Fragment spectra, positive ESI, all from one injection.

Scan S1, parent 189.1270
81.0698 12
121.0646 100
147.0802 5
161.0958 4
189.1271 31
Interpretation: Composition C13H17O+; not identified further. Likely class: Phenol ethers. Retention time: 10.0 min.
Fragment ions: m/z 189.1271 C13H17O+ precursor; m/z 161.0958 C11H13O+ loss of C2H4; m/z 147.0802 C10H11O+ loss of C3H6; m/z 121.0646 C8H9O+ loss of C5H8; m/z 81.0698 C6H9+

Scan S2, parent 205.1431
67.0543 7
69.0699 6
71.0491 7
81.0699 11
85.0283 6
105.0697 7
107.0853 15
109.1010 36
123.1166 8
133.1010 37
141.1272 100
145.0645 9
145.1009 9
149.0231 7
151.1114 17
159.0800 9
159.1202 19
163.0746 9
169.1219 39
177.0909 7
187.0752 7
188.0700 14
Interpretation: Ion C10H21O4+, likely [M+H]+ of C10H20O4; structure open. Retention time: 10.1 min.
Fragment ions: m/z 169.1219 C10H17O2+ loss of 2 H2O; m/z 151.1114 C10H15O+ loss of 3 H2O; m/z 141.1272 C9H17O+ loss of CH2O2 + H2O; m/z 133.1010 C10H13+ loss of H8O4; m/z 123.1166 C9H15+ loss of CH6O4; m/z 109.1010 C8H13+ loss of C2H8O4; m/z 107.0853 C8H11+ loss of C2H10O4; m/z 105.0697 C8H9+; m/z 85.0283 C4H5O2+; m/z 81.0699 C6H9+; m/z 71.0491 C4H7O+; m/z 69.0699 C5H9+; m/z 67.0543 C5H7+

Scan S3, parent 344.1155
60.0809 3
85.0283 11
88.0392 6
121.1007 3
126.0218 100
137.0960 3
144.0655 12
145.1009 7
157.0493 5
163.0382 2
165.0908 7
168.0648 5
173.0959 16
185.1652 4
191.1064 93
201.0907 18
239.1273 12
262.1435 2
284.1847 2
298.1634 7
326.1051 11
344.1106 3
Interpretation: Ion C15H22NO6S+, likely [M+H]+ of C15H21NO6S; structure open. Retention time: 10.1 min.
Fragment ions: m/z 326.1051 C15H20NO5S+ loss of H2O; m/z 239.1273 C13H19O4+; m/z 201.0907 C13H13O2+; m/z 191.1064 C12H15O2+; m/z 173.0959 C12H13O+; m/z 168.0648 C8H10NO3+; m/z 165.0908 C10H13O2+; m/z 157.0493 C7H9O4+; m/z 145.1009 C11H13+; m/z 144.0655 C6H10NO3+; m/z 126.0218 C2H8NO3S+; m/z 88.0392 C3H6NO2+; m/z 85.0283 C4H5O2+

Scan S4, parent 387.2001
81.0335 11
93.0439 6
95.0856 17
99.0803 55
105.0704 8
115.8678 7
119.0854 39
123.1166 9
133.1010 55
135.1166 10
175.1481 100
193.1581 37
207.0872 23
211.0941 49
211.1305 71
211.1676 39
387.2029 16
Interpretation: Composition C19H31O8+; not identified further. Retention time: 10.1 min.
Fragment ions: m/z 387.2029 C19H31O8+ precursor; m/z 193.1581 C13H21O+; m/z 175.1481 C13H19+; m/z 135.1166 C10H15+; m/z 133.1010 C10H13+; m/z 123.1166 C9H15+; m/z 119.0854 C9H11+; m/z 105.0704 C8H9+; m/z 99.0803 C6H11O+; m/z 95.0856 C7H11+; m/z 81.0335 C5H5O+

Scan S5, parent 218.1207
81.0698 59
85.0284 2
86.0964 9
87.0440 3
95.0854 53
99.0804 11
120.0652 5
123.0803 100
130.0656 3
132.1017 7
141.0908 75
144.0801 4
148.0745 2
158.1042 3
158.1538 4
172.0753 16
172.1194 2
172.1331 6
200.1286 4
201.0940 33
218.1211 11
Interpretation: Best ion formula, uncertain: C10H20NO2S+. Retention time: 10.1 min.
Fragment ions: m/z 218.1211 C10H20NO2S+ precursor; m/z 201.0940 C10H17O2S+ loss of NH3; m/z 172.1331 C9H18NO2+ loss of CH2S; m/z 141.0908 C8H13O2+ loss of C2H7NS; m/z 132.1017 C6H14NO2+ loss of C4H6S; m/z 123.0803 C8H11O+ loss of C2H9NOS; m/z 99.0804 C6H11O+; m/z 95.0854 C7H11+; m/z 86.0964 C5H12N+; m/z 81.0698 C6H9+

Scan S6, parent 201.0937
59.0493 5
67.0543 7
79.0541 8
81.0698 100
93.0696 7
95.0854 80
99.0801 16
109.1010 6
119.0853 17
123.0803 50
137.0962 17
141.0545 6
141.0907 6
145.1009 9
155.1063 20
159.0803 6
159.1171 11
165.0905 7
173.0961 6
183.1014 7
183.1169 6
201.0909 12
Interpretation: Composition C10H17O2S+; not identified further. Retention time: 10.2 min.
Fragment ions: m/z 165.0905 C10H13O2+ loss of H4S; m/z 155.1063 C9H15O2+ loss of CH2S; m/z 141.0907 C8H13O2+ loss of C2H4S; m/z 137.0962 C9H13O+ loss of CH4OS; m/z 123.0803 C8H11O+ loss of C2H6OS; m/z 119.0853 C9H11+ loss of CH6O2S; m/z 109.1010 C8H13+ loss of C2H4O2S; m/z 99.0801 C6H11O+; m/z 95.0854 C7H11+; m/z 93.0696 C7H9+; m/z 81.0698 C6H9+; m/z 79.0541 C6H7+; m/z 67.0543 C5H7+; m/z 59.0493 C3H7O+

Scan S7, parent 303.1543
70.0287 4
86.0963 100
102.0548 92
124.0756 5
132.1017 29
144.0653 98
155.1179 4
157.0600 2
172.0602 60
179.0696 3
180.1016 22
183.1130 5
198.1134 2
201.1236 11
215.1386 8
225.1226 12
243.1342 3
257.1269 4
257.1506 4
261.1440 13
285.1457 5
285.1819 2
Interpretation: Ion C13H23N2O6+, likely [M+H]+ of C13H22N2O6; structure open. Retention time: 10.2 min.
Fragment ions: m/z 261.1440 C11H21N2O5+ loss of C2H2O; m/z 225.1226 C11H17N2O3+ loss of C2H6O3; m/z 215.1386 C10H19N2O3+ loss of C3H4O3; m/z 201.1236 C9H17N2O3+; m/z 183.1130 C9H15N2O2+; m/z 180.1016 C10H14NO2+; m/z 172.0602 C7H10NO4+; m/z 144.0653 C6H10NO3+; m/z 132.1017 C6H14NO2+; m/z 124.0756 C7H10NO+; m/z 102.0548 C4H8NO2+; m/z 86.0963 C5H12N+; m/z 70.0287 C3H4NO+

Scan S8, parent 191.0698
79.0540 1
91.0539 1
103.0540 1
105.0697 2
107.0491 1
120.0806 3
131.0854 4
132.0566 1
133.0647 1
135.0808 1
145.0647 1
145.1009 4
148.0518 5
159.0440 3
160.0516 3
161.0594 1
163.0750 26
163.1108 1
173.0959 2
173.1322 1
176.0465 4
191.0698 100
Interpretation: Precursor ion composition C11H11O3+; no structure assigned. Retention time: 10.2 min.
Fragment ions: m/z 191.0698 C11H11O3+ precursor; m/z 176.0465 C10H8O3+•; m/z 163.0750 C10H11O2+ loss of CO; m/z 160.0516 C10H8O2+•; m/z 159.0440 C10H7O2+ loss of CH4O; m/z 148.0518 C9H8O2+•; m/z 145.0647 C10H9O+ loss of CH2O2; m/z 135.0808 C9H11O+ loss of C2O2; m/z 133.0647 C9H9O+ loss of C2H2O2; m/z 107.0491 C7H7O+ loss of C4H4O2; m/z 105.0697 C8H9+ loss of C3H2O3; m/z 91.0539 C7H7+

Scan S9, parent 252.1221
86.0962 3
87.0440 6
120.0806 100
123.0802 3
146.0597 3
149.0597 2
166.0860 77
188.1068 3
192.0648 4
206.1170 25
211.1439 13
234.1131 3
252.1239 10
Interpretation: Ion C13H18NO4+, likely [M+H]+ of C13H17NO4; structure open. Likely class: Carboxylic acids and derivatives. Retention time: 10.2 min.
Fragment ions: m/z 252.1239 C13H18NO4+ precursor; m/z 206.1170 C12H16NO2+ loss of CH2O2; m/z 192.0648 C10H10NO3+ loss of C3H8O; m/z 166.0860 C9H12NO2+ loss of C4H6O2; m/z 120.0806 C8H10N+; m/z 87.0440 C4H7O2+

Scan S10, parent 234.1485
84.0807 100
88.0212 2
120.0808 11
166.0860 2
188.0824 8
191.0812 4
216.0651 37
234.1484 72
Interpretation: Composition C14H20NO2+; not identified further. Retention time: 10.3 min.
Fragment ions: m/z 234.1484 C14H20NO2+ precursor; m/z 120.0808 C8H10N+; m/z 84.0807 C5H10N+

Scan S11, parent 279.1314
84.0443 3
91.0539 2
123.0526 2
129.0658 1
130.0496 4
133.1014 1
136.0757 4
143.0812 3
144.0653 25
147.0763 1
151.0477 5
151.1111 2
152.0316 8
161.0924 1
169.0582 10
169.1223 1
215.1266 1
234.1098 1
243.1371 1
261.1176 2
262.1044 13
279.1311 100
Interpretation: Ion C12H20N2NaO4+, likely [M+Na]+ of C12H20N2O4; structure open. Likely class: Carboxylic acids and derivatives. Retention time: 10.3 min.
Fragment ions: m/z 279.1311 C12H20N2NaO4+ precursor; m/z 262.1044 C12H17NNaO4+ loss of NH3; m/z 234.1098 C11H17NNaO3+ loss of CH3NO; m/z 169.0582 C5H10N2NaO3+; m/z 152.0316 C5H7NNaO3+; m/z 151.1111 C10H15O+; m/z 151.0477 C5H8N2NaO2+; m/z 144.0653 C6H10NO3+; m/z 143.0812 C6H11N2O2+; m/z 136.0757 C8H10NO+; m/z 130.0496 C5H8NO3+; m/z 129.0658 C5H9N2O2+; m/z 123.0526 C4H8N2NaO+; m/z 91.0539 C7H7+; m/z 84.0443 C4H6NO+

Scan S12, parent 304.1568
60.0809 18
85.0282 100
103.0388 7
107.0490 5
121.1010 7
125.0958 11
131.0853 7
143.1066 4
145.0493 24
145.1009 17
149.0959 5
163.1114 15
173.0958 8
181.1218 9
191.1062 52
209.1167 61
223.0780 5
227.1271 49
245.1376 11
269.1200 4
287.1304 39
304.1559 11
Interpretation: Best ion formula, uncertain: C14H26NO4S+. Retention time: 10.3 min.
Fragment ions: m/z 304.1559 C14H26NO4S+ precursor; m/z 287.1304 C14H23O4S+ loss of NH3; m/z 269.1200 C14H21O3S+ loss of H2O + NH3; m/z 227.1271 C12H19O4+ loss of C2H7NS; m/z 223.0780 C12H15O2S+ loss of C2H11NO2; m/z 209.1167 C12H17O3+ loss of C2H9NOS; m/z 191.1062 C12H15O2+; m/z 181.1218 C11H17O2+; m/z 173.0958 C12H13O+; m/z 163.1114 C11H15O+; m/z 149.0959 C10H13O+; m/z 145.1009 C11H13+; m/z 145.0493 C6H9O4+; m/z 143.1066 C8H15O2+; m/z 131.0853 C10H11+; m/z 125.0958 C8H13O+; m/z 121.1010 C9H13+; m/z 107.0490 C7H7O+; m/z 103.0388 C4H7O3+; m/z 85.0282 C4H5O2+; m/z 60.0809 C3H10N+

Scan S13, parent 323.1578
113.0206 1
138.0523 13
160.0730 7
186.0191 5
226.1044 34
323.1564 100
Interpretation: Ion C14H24N2NaO5+, likely [M+Na]+ of C14H24N2O5; structure open. Likely class: Carboxylic acids and derivatives. Retention time: 10.3 min.
Fragment ions: m/z 323.1564 C14H24N2NaO5+ precursor; m/z 226.1044 C9H17NNaO4+ loss of C5H7NO; m/z 160.0730 C8H11NNaO+; m/z 138.0523 C5H9NNaO2+

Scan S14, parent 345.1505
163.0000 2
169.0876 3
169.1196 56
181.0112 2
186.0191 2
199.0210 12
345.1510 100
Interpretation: Ion C14H26NaO8+, likely [M+Na]+ of C14H26O8; structure open. Retention time: 10.3 min.
Ranked candidates for C14H26O8 [M+Na]+: CC(C)CC(C)(CO)COC1OC(C(=O)O)C(O)C(O)C1O 0.14; none of these 0.86
Fragment ions: m/z 345.1510 C14H26NaO8+ precursor; m/z 199.0210 C6H8NaO6+; m/z 169.1196 C8H18NaO2+

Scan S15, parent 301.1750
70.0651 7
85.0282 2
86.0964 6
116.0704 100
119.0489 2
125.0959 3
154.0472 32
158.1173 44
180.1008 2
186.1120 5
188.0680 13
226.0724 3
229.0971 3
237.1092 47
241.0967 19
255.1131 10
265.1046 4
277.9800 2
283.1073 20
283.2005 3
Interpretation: Ion C14H25N2O5+, likely [M+H]+ of C14H24N2O5; structure open. Likely class: Carboxylic acids and derivatives. Retention time: 10.3 min.
Fragment ions: m/z 186.1120 C9H16NO3+; m/z 158.1173 C8H16NO2+; m/z 116.0704 C5H10NO2+; m/z 86.0964 C5H12N+; m/z 70.0651 C4H8N+

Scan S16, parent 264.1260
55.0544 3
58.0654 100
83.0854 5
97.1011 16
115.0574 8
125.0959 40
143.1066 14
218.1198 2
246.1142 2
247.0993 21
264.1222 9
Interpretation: Ion C11H22NO4S+, likely [M+H]+ of C11H21NO4S; structure open. Retention time: 10.3 min.
Ranked candidates for C11H21NO4S [M+H]+: CCCCCC(CC(=O)O)SCC(N)C(=O)O (in silico) 0.15; 8-(2-amino-2-carboxyethyl)sulfanyloctanoic acid, NC(CSCCCCCCCC(=O)O)C(=O)O 0.04; none of these 0.81
Fragment ions: m/z 247.0993 C11H19O4S+ loss of NH3; m/z 143.1066 C8H15O2+; m/z 125.0959 C8H13O+; m/z 115.0574 C6H11S+; m/z 97.1011 C7H13+; m/z 83.0854 C6H11+; m/z 58.0654 C3H8N+

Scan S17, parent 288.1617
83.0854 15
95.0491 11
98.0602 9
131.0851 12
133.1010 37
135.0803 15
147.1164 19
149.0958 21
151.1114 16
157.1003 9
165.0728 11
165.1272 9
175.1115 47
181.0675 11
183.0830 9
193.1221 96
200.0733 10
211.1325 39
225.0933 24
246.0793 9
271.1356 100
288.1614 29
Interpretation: Level 4: C14H26NO3S+. Retention time: 10.4 min.
Fragment ions: m/z 288.1614 C14H26NO3S+ precursor; m/z 271.1356 C14H23O3S+ loss of NH3; m/z 225.0933 C12H17O2S+ loss of C2H9NO; m/z 211.1325 C12H19O3+ loss of C2H7NS; m/z 200.0733 C9H14NO2S+ loss of C5H12O; m/z 193.1221 C12H17O2+ loss of C2H9NOS; m/z 183.0830 C10H15OS+; m/z 175.1115 C12H15O+; m/z 165.1272 C11H17O+; m/z 157.1003 C12H13+; m/z 151.1114 C10H15O+; m/z 149.0958 C10H13O+; m/z 147.1164 C11H15+; m/z 135.0803 C9H11O+; m/z 133.1010 C10H13+; m/z 131.0851 C10H11+; m/z 98.0602 C5H8NO+; m/z 95.0491 C6H7O+; m/z 83.0854 C6H11+

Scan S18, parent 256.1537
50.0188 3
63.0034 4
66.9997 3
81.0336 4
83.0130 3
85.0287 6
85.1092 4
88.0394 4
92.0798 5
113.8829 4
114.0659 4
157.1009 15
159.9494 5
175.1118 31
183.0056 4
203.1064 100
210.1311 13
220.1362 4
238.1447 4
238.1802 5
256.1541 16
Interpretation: Ion C13H22NO4+, likely [M+NH4]+ of C13H18O4; structure open. Retention time: 10.4 min.
Fragment ions: m/z 256.1541 C13H22NO4+ precursor; m/z 203.1064 C13H15O2+ loss of 2 H2O + NH3; m/z 175.1118 C12H15O+ loss of CH7NO3; m/z 157.1009 C12H13+ loss of CH9NO4; m/z 85.0287 C4H5O2+; m/z 81.0336 C5H5O+

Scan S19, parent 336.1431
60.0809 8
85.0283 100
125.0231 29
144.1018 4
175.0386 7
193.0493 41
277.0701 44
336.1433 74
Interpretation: Composition C17H22NO6+; not identified further. Retention time: 10.4 min.
Fragment ions: m/z 336.1433 C17H22NO6+ precursor; m/z 277.0701 C14H13O6+ loss of C3H9N; m/z 193.0493 C10H9O4+; m/z 175.0386 C10H7O3+; m/z 144.1018 C7H14NO2+; m/z 125.0231 C6H5O3+; m/z 85.0283 C4H5O2+; m/z 60.0809 C3H10N+

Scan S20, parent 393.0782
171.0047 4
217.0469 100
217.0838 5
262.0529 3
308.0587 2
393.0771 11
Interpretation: Ion C16H18NaO10+, likely [M+Na]+ of C16H18O10; structure open. Likely class: Organooxygen compounds. Retention time: 10.5 min.
Ranked candidates for C16H18O10 [M+Na]+: CCOC(=O)c1ccccc1C(=O)OC1OC(C(=O)O)C(O)C(O)C1O 0.49; none of these 0.51
Fragment ions: m/z 393.0771 C16H18NaO10+ precursor; m/z 217.0838 C11H14NaO3+; m/z 217.0469 C10H10NaO4+

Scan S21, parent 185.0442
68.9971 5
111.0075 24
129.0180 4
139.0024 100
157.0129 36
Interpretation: Composition C8H9O5+; not identified further. Retention time: 10.5 min.
Ranked candidates: 3-ethoxycarbonylpent-2-enedioic acid, CCOC(=O)C(=CC(=O)O)CC(=O)O as [M+H-H2O]+ 0.25; ethyl 2-(2,5-dioxofuran-3-yl)acetate, CCOC(=O)CC1=CC(=O)OC1=O as [M+H]+ 0.18; Ethyl aconitate, CCOC(=O)C=C(CC(=O)O)C(=O)O as [M+H-H2O]+ 0.13; ethyl (2E)-2-(4-hydroxy-5-oxofuran-2-ylidene)acetate, CCOC(=O)C=C1C=C(O)C(=O)O1 as [M+H]+ 0.04; none of these 0.40
Fragment ions: m/z 157.0129 C6H5O5+ loss of C2H4; m/z 129.0180 C5H5O4+ loss of C3H4O; m/z 111.0075 C5H3O3+ loss of C3H6O2; m/z 68.9971 C3HO2+

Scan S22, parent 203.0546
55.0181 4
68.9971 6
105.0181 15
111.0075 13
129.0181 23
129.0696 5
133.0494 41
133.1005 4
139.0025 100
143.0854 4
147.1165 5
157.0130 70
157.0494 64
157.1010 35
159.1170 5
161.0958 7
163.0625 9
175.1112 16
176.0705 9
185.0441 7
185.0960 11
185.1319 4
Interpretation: Ion C8H11O6+, likely [M+H]+ of C8H10O6; structure open. Retention time: 10.5 min.
Ranked candidates for C8H10O6 [M+H]+: Ethyl aconitate, CCOC(=O)C=C(CC(=O)O)C(=O)O 0.24; 3-ethoxycarbonylpent-2-enedioic acid, CCOC(=O)C(=CC(=O)O)CC(=O)O 0.05; CCOC(=O)CC(=O)CC(=O)C(=O)O (in silico) 0.05; 2-(3-ethoxy-3-oxopropylidene)propanedioic acid, CCOC(=O)CC=C(C(=O)O)C(=O)O 0.03; none of these 0.63
Fragment ions: m/z 185.0441 C8H9O5+ loss of H2O; m/z 157.0494 C7H9O4+ loss of CH2O2; m/z 157.0130 C6H5O5+ loss of C2H6O; m/z 133.0494 C5H9O4+ loss of C3H2O2; m/z 129.0181 C5H5O4+ loss of C3H6O2; m/z 111.0075 C5H3O3+ loss of C3H8O3; m/z 105.0181 C3H5O4+ loss of C5H6O2; m/z 68.9971 C3HO2+; m/z 55.0181 C3H3O+

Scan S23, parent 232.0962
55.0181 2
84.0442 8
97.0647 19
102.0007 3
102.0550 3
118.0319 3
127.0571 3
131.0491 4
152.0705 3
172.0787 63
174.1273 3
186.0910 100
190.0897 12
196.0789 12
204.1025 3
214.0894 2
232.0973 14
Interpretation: Composition C13H14NO3+; not identified further. Retention time: 10.5 min.
Ranked candidates for C13H13NO3 [M+H]+: 3-(4-hydroxy-2-methylquinolin-3-yl)propanoic acid, Cc1nc2ccccc2c(O)c1CCC(=O)O 0.05; Pestallic acid G, CC(=CCC(=O)O)c1cc2cc(N)ccc2o1 0.05; none of these 0.90
Fragment ions: m/z 232.0973 C13H14NO3+ precursor; m/z 186.0910 C12H12NO+ loss of CH2O2; m/z 97.0647 C6H9O+; m/z 84.0442 C4H6NO+

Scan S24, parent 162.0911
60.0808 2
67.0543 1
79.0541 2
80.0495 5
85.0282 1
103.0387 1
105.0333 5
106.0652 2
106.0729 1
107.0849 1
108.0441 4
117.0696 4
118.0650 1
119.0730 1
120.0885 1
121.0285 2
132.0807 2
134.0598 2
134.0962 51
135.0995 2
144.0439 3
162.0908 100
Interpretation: Composition C10H12NO+; not identified further. Retention time: 10.6 min.
Fragment ions: m/z 162.0908 C10H12NO+ precursor; m/z 134.0962 C9H12N+ loss of CO; m/z 134.0598 C8H8NO+ loss of C2H4; m/z 117.0696 C9H9+ loss of CH3NO; m/z 108.0441 C6H6NO+ loss of C4H6; m/z 105.0333 C7H5O+ loss of C3H7N; m/z 80.0495 C5H6N+ loss of C5H6O

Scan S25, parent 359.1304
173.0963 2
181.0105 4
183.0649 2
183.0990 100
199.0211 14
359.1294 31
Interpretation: Ion C14H24NaO9+, likely [M+Na]+ of C14H24O9; structure open. Retention time: 10.7 min.
Fragment ions: m/z 359.1294 C14H24NaO9+ precursor; m/z 199.0211 C6H8NaO6+; m/z 183.0990 C8H16NaO3+

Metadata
Sample origin: Homo sapiens
Method: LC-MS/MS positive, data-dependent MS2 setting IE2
Material: urine
Treatment: nonsmokers
Title: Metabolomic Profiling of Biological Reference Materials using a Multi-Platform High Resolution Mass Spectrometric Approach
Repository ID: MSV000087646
